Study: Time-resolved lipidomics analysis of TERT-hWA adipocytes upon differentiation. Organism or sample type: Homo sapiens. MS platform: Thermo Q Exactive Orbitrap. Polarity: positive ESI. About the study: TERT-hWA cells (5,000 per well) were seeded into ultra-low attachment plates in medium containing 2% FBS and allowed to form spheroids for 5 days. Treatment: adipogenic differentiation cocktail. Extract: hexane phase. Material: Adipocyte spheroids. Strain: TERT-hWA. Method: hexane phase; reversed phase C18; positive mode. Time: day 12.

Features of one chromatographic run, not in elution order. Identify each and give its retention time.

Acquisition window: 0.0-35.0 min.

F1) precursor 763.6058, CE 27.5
**Vs [> 60 %]** 393.2982 [C22H42NaO4+]
**W [≤ 5 %]** 65.9164	281.1725
Call: Ion formula C44H84NaO8+; adduct and structure open. Confidence 0.98. RT = 5.7 min

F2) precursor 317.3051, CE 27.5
**Vs [> 60 %]** 71.0863 [C5H11+]	57.0708 [C4H9+]	85.1018 [C6H13+]
**S [25–60 %]** 59.0500 [C3H7O+]	164.9208
**M [5–25 %]** 155.0705	180.8948	154.9694	101.0969 [C6H13O+]	97.0061	97.0088	83.0863 [C6H11+]	280.9624	289.0619	259.1661	270.1710	57.0342 [C3H5O+]	257.1360	117.0915 [C6H13O2+]	146.8456	216.1357	291.2259	96.0762	99.1178 [C7H15+]	99.0808 [C6H11O+]	158.0103	300.0692
**W [≤ 5 %]** 67.0794	82.9458
Call: Ion C19H41O3+, likely [M+H]+ of C19H40O3; structure open. Confidence 0.96. RT = 5.1 min

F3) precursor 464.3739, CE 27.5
**Vs [> 60 %]** 74.0972
**M [5–25 %]** 71.0863 [C5H11+]	57.0708 [C4H9+]	85.1018 [C6H13+]	97.0064
**W [≤ 5 %]** 149.0234 [C8H5O3+]	222.8797	135.0030	89.0603
Call: Best ion formula, uncertain: C28H50NO4+. Confidence 0.81. RT = 5.6 min

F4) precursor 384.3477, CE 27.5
**Vs [> 60 %]** 102.0919 [C5H12NO+]
**S [25–60 %]** 338.3423 [C22H44NO+ loss of CH2O2]	97.0084	321.3160 [C22H41O+ loss of CH5NO2]	97.1018 [C7H13+]
**M [5–25 %]** 80.9486	180.8949	81.0706 [C6H9+]	284.1863	69.0706 [C5H9+]	109.1015 [C8H13+]	303.3046	95.0861 [C7H11+]	164.9202	135.1170 [C10H15+]	123.1171 [C9H15+]	247.9918	149.1333 [C11H17+]	133.0123	130.0379	103.9456
Call: Ion formula C23H46NO3+; adduct and structure open. Confidence 0.99. RT = 4.7 min

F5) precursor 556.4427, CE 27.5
**Vs [> 60 %]** 89.0604 [C4H9O2+]	133.0862 [C6H13O3+]
**S [25–60 %]** 177.1123 [C8H17O4+]
**M [5–25 %]** 71.0863 [C5H11+]	57.0707 [C4H9+]	85.1018 [C6H13+]	149.1178 [C7H17O3+]	97.0083	226.9522	158.9648	216.9228	99.1174 [C7H15+]	90.9773	113.1331 [C8H17+]	73.0656 [C4H9O+]	80.9486	91.0759 [C4H11O2+]	204.7673	455.2797	362.8654	306.3687	252.0865	350.6547	476.2130	539.1180	108.0204	249.9320	291.8398	114.0308	71.0392
**W [≤ 5 %]** 277.7724	185.1072	62.8856
Call: Ion C28H62NO9+, likely [M+NH4]+ of C28H58O9; structure open. Confidence 0.99. RT = 2.8 min.
Chance of each structure for C28H58O9 [M+NH4]+: Octaethylene glycol monododecyl ether, CCCCCCCCCCCCOCCOCCOCCOCCOCCOCCOCCOCCO (0.46) | CCCCCCOCCOCCOCCOCCOCCOCCOCCOCCOCCCCCC (0.05) | not listed (0.49)

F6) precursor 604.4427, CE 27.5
**Vs [> 60 %]** 87.0447 [C4H7O2+]
**M [5–25 %]** 131.0707 [C6H11O3+]	175.0967 [C8H15O4+]	135.0807 [C9H11O+]	71.0863 [C5H11+]	85.1019 [C6H13+]	216.9230	89.0605	261.2215 [C18H29O+]	97.0066
**W [≤ 5 %]** 80.9485	259.2068 [C18H27O+]	133.0863	170.8625	97.0092	430.0155	448.3114	179.1072	589.3245	206.8953	57.0708	83.9259	516.9733	313.7525	496.0703	349.1740	80.0110	62.9081	113.1543	59.9697
Call: Ion C32H62NO9+, likely [M+NH4]+ of C32H58O9; structure open. Confidence 0.93. RT = 3.0 min

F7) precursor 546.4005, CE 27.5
**Vs [> 60 %]** 89.0604	133.0863
**S [25–60 %]** 71.0864 [C5H11+]	291.2323 [C19H31O2+]	247.2063 [C17H27O+]	165.0914 [C10H13O2+]	85.1019 [C6H13+]	121.0652 [C8H9O+]
**M [5–25 %]** 177.1126	57.0708 [C4H9+]	209.1178 [C12H17O3+]	149.1175	147.0807 [C10H11O+]	403.2337 [C20H35O8+]	87.0449 [C4H7O2+]	107.0708 [C4H11O3+]	97.0077	131.0707 [C6H11O3+]	335.2585
**W [≤ 5 %]** 80.9486	69.0707	149.0969 [C10H13O+]	87.0811	273.2217 [C19H29O+]	529.3732	90.9771	359.2059	485.3500	130.0867	163.1118 [C11H15O+]	440.8743	488.1405	139.0759
Call: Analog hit: Nonoxynol-9 | CCCCCCCCCc1ccc(OCCOCCOCCOCCOCCOCCOCCOCCOCCO)cc1 | [M+NH4]+ | delta -88.0524 | -C4H8O2. Likely C29H52O8, observed as [M+NH4]+. The link is tentative. RT = 2.3 min

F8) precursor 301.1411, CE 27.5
**Vs [> 60 %]** 121.0288 [C7H5O2+]	177.0913 [C11H13O2+]	164.9208
**S [25–60 %]** 125.0964 [C8H13O+]	57.0708 [C4H9+]
**M [5–25 %]** 301.1416 [C16H22NaO4+ (precursor)]	245.1177 [C15H17O3+ loss of CH5NaO]	65.9529	232.9081	107.0860 [C8H11+]	187.0758 [C12H11O2+]
**W [≤ 5 %]** 149.0965 [C10H13O+]	97.0057	96.9223	65.9549	97.0088	243.1385	175.0161	109.1015	80.9485	62.0608	180.8952	135.0807	284.2670	207.1755	136.0886	103.1344	58.0660	83.0862	133.0706	90.9773	288.2815
Call: Ion C16H22NaO4+, likely [M+Na]+ of C16H22O4; structure open. This ion alone may not settle the call. Confidence 0.90. RT = 4.0 min

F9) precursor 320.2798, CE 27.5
**Vs [> 60 %]** 135.0655 [C5H11O4+]	66.0477	117.0551 [C5H9O3+]
**S [25–60 %]** 89.0604	103.0395 [C4H7O3+]	97.0063
**M [5–25 %]** 57.0707 [C4H9+]	71.0863 [C5H11+]	107.0709 [C4H11O3+]	85.1019 [C6H13+]	59.0500 [C3H7O+]	111.1171 [C8H15+]	73.0292 [C3H5O2+]	164.9209	80.9487	163.0969 [C7H15O4+]	69.0708 [C5H9+]	245.9870	106.9517	90.0639	141.0910 [C8H13O2+]	83.0907
Call: Ion C17H38NO4+, likely [M+NH4]+ of C17H34O4; structure open. Confidence 0.96. RT = 3.2 min.
Chance of each structure for C17H34O4 [M+NH4]+: dodecyl 2-(2-methoxyethoxy)acetate, CCCCCCCCCCCCOC(=O)COCCOC (0.15) | not listed (0.85)

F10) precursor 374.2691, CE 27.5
**Vs [> 60 %]** 301.1803 [C19H25O3+ loss of C4H11N]	245.1177 [C15H17O3+]
**S [25–60 %]** 177.0913 [C11H13O2+]
**M [5–25 %]** 121.0288 [C7H5O2+]	57.0708 [C4H9+]	361.2380	65.9149	305.1756	357.2428 [C23H33O3+ loss of NH3]
**W [≤ 5 %]** 125.0966	65.9169	98.9847	306.8520	164.9208	233.1540	90.9773	97.0055
Call: Ion C23H36NO3+, likely [M+NH4]+ of C23H32O3; structure open. Confidence 0.71. RT = 4.0 min

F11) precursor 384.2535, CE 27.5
**Vs [> 60 %]** 349.2167 [C24H29O2+ loss of H2O + NH3]	367.2271 [C24H31O3+ loss of NH3]
**S [25–60 %]** 102.0919	57.0708 [C4H9+]
**M [5–25 %]** 97.0078	293.1532	311.1650 [C20H23O3+ loss of C4H11N]	237.0911	255.1022 [C16H15O3+]	338.3418	123.1173 [C9H15+]	80.9485	71.0863 [C5H11+]	83.0862 [C6H11+]	164.9207	321.3159	303.3065
**W [≤ 5 %]** 97.1016 [C7H13+]	337.6519	78.8839	59.0611	147.0112	64.0523	268.9657	327.1450
Call: Ion formula C24H34NO3+; adduct and structure open. Confidence 1.00. RT = 4.1 min

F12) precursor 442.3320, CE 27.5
**Vs [> 60 %]** 57.0708 [C4H9+]	313.1802 [C20H25O3+]	369.2429 [C24H33O3+ loss of C4H11N]
**S [25–60 %]** 257.1176 [C16H17O3+]
**M [5–25 %]** 425.3051	149.0965 [C10H13O+]	205.1591 [C14H21O+]	97.0079	90.9771	135.0807 [C9H11O+]	306.8517	316.1609
**W [≤ 5 %]** 164.9211	163.1121	315.1567	193.1589	180.8950	123.1169	165.0911	163.0758	312.7266	288.1863	89.0603	186.0959	59.0501	342.2627	166.9048	147.0805	97.0723	308.8385	100.9791	93.1268
Call: Ion formula C28H44NO3+; adduct and structure open. Confidence 0.98. RT = 6.5 min

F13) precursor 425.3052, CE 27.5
**Vs [> 60 %]** 57.0708 [C4H9+]	369.2432 [C24H33O3+ loss of C4H8]
**S [25–60 %]** 299.2371 [C21H31O+]	425.3064 [C28H41O3+ (precursor)]
**M [5–25 %]** 90.9772	313.1805 [C20H25O3+]	220.9347	257.1180 [C16H17O3+]	133.0863	97.0057	164.9208	365.1935	97.0088	407.2953 [C28H39O2+ loss of H2O]	288.9228	149.0966 [C10H13O+]	205.1593 [C14H21O+]	89.0604
**W [≤ 5 %]** 357.1470	157.0219	156.0730	90.0636	166.0721
Call: Best ion formula, uncertain: C28H41O3+. Confidence 0.89. RT = 5.7 min

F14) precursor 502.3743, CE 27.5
**Vs [> 60 %]** 89.0604	133.0863
**S [25–60 %]** 165.0914 [C10H13O2+]	71.0864 [C5H11+]	291.2324	121.0652 [C8H9O+]	247.2061 [C17H27O+]	85.1019 [C6H13+]
**M [5–25 %]** 359.2070 [C18H31O7+]	177.1125	57.0708 [C4H9+]	209.1176 [C12H17O3+]	149.1176 [C7H17O3+]	147.0807 [C10H11O+]	87.0447 [C4H7O2+]	107.0708 [C4H11O3+]	485.3485 [C27H49O7+ loss of NH3]	271.1544 [C14H23O5+]	149.0965 [C10H13O+]
**W [≤ 5 %]** 315.1808	139.0759	69.0707	167.1072	87.0812	191.1070	335.2587	97.0066	253.1438	135.0806	273.2220	127.1487
Call: Ion formula C27H52NO7+; adduct and structure open. Likely class: Benzene and substituted derivatives. Confidence 1.00. RT = 2.3 min

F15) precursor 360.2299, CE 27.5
**Vs [> 60 %]** 287.1409 [C14H24O4P+ loss of C4H11N]
**M [5–25 %]** 259.1094	231.0785 [C10H16O4P+]	343.2038 [C18H32O4P+ loss of NH3]	80.9485	164.9207	97.0067	141.8438	175.0160 [C6H8O4P+]	348.3800
**W [≤ 5 %]** 332.2171	135.1141	63.9440	155.1279	75.9420
Call: Ion formula C18H35NO4P+; adduct and structure open. This ion alone may not settle the call. Confidence 0.95. RT = 2.6 min

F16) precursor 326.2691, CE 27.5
**Vs [> 60 %]** 183.1021 [C10H15O3+]	71.0863 [C5H11+]	80.9486	85.1018 [C6H13+]	98.9847
**S [25–60 %]** 89.0603	121.0652 [C8H9O+]	59.0500 [C3H7O+]	57.0707 [C4H9+]	165.0915 [C10H13O2+]	164.9208
**M [5–25 %]** 159.0421	243.1590	97.0057	95.0496 [C6H7O+]	97.0090	82.9455	117.0912 [C6H13O2+]	175.1332 [C9H19O3+]	211.1141	83.0500 [C5H7O+]	99.1013	113.8527	235.7347	125.1526	67.0807
Call: Ion C19H36NO3+, likely [M+NH4]+ of C19H32O3; structure open. Confidence 0.95. RT = 2.6 min.
Chance of each structure for C19H32O3 [M+NH4]+: 2-[2-[4-(2-methyloctan-2-yl)phenoxy]ethoxy]ethanol, CCCCCCC(C)(C)c1ccc(OCCOCCO)cc1 (0.15) | 2-[2-(4-nonylphenoxy)ethoxy]ethanol, CCCCCCCCCc1ccc(OCCOCCO)cc1 (0.07) | 2-[2-(4-nonan-2-ylphenoxy)ethoxy]ethanol, CCCCCCCC(C)c1ccc(OCCOCCO)cc1 (0.03) | not listed (0.75)

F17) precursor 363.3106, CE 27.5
**Vs [> 60 %]** 89.0604	133.0863
**S [25–60 %]** 195.1232 [C8H19O5+]	90.9773	251.0471	158.9645
**M [5–25 %]** 80.9486	107.0708 [C4H11O3+]	164.9208	149.1178 [C7H17O3+]	57.0707 [C4H9+]	151.0970 [C6H15O4+]	177.1128	71.0864 [C5H11+]	294.8792	97.0083
**W [≤ 5 %]** 97.0056	82.9457	315.9049	221.0836	87.0811	292.9757	137.0380	192.9909	63.0285
Call: Ion C20H43O5+, likely [M+H]+ of C20H42O5; structure open. Likely class: Organooxygen compounds. Confidence 0.96. RT = 2.5 min.
Chance of each structure for C20H42O5 [M+H]+: 3,6,9,12-Tetraoxatetracosan-1-ol, CCCCCCCCCCCCOCCOCCOCCOCCO (0.30) | 2-[2-[2-[2-(3-methylundecoxy)ethoxy]ethoxy]ethoxy]ethanol, CCCCCCCCC(C)CCOCCOCCOCCOCCO (0.03) | 2-[2-[2-(2-dodecan-2-yloxyethoxy)ethoxy]ethoxy]ethanol, CCCCCCCCCCC(C)OCCOCCOCCOCCO (0.03) | not listed (0.64)
